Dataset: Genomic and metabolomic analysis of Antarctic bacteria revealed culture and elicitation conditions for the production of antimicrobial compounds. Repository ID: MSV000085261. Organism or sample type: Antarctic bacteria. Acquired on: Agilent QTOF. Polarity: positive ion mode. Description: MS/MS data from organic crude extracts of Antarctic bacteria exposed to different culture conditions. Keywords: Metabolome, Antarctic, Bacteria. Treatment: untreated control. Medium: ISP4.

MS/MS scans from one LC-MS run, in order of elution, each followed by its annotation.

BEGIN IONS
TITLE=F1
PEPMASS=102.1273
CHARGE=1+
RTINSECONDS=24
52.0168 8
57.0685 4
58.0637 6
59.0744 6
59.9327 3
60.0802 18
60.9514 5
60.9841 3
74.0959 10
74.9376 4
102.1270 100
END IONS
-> Composition C6H16N+; not identified further. Class: Organonitrogen compounds.
Peak formulas, by exact mass: 57.0685: C4H9+ loss of C2H7N; 58.0637: C3H8N+ loss of C3H8; 60.0802: C3H10N+ loss of C3H6; 74.0959: C4H12N+ loss of C2H4; 102.1270: C6H16N+ precursor

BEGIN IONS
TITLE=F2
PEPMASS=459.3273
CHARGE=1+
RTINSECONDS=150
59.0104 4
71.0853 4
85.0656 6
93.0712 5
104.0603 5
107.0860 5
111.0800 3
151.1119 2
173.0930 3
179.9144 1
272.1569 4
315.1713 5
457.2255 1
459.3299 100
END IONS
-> Likely formula C23H48O7 ([M+Na]+, ion C23H48NaO7+). Class: Organooxygen compounds. This ion alone may not settle the call.
Peak formulas, by exact mass: 71.0853: C5H11+; 85.0656: C5H9O+; 107.0860: C8H11+; 111.0800: C7H11O+; 151.1119: C10H15O+; 459.3299: C23H48NaO7+ precursor

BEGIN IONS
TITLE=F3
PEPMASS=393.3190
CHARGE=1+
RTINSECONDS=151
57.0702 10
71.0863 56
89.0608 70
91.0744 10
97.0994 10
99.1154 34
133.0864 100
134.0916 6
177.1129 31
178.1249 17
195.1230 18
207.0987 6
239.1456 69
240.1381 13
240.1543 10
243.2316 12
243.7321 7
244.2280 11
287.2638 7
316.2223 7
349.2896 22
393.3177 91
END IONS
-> Likely formula C21H44O6 ([M+H]+, ion C21H45O6+). Class: Organooxygen compounds.
Ranked candidates for C21H44O6 [M+H]+: 2-[2-[2-[2-(2-undecoxyethoxy)ethoxy]ethoxy]ethoxy]ethanol, CCCCCCCCCCCOCCOCCOCCOCCOCCO 46%; CC(C)CCCCCCCCOCCOCCOCCOCCOCCO 8%; something else 46%
Peak formulas, by exact mass: 57.0702: C4H9+; 71.0863: C5H11+; 91.0744: C4H11O2+; 97.0994: C7H13+; 99.1154: C7H15+; 195.1230: C8H19O5+; 243.2316: C15H31O2+; 393.3177: C21H45O6+ precursor

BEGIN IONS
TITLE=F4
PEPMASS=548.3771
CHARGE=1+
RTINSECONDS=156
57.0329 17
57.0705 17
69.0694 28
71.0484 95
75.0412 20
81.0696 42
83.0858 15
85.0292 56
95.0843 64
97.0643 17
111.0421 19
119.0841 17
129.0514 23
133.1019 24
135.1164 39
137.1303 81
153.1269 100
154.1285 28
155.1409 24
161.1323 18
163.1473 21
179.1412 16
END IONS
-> Likely formula C28H50O9 ([M+NH4]+, ion C28H54NO9+). Class: Fatty Acyls.
Peak formulas, by exact mass: 57.0329: C3H5O+; 57.0705: C4H9+; 69.0694: C5H9+; 71.0484: C4H7O+; 81.0696: C6H9+; 83.0858: C6H11+; 85.0292: C4H5O2+; 95.0843: C7H11+; 97.0643: C6H9O+; 111.0421: C6H7O2+; 119.0841: C9H11+; 133.1019: C10H13+; 135.1164: C10H15+; 153.1269: C10H17O+; 161.1323: C12H17+; 163.1473: C12H19+; 179.1412: C12H19O+

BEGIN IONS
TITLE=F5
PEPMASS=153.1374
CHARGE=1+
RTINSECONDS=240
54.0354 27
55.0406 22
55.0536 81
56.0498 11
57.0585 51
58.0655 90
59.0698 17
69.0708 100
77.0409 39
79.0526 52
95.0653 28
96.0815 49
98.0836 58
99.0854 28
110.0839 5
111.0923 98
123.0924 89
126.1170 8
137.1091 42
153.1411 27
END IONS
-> Composition C9H17N2+; not identified further. Class: Azepanes.
Peak formulas, by exact mass: 55.0536: C4H7+ loss of C5H10N2; 56.0498: C3H6N+ loss of C6H11N; 58.0655: C3H8N+ loss of C6H9N; 69.0708: C5H9+ loss of C4H8N2; 79.0526: C6H7+ loss of C3H10N2; 96.0815: C6H10N+ loss of C3H7N; 111.0923: C6H11N2+ loss of C3H6; 123.0924: C7H11N2+ loss of C2H6
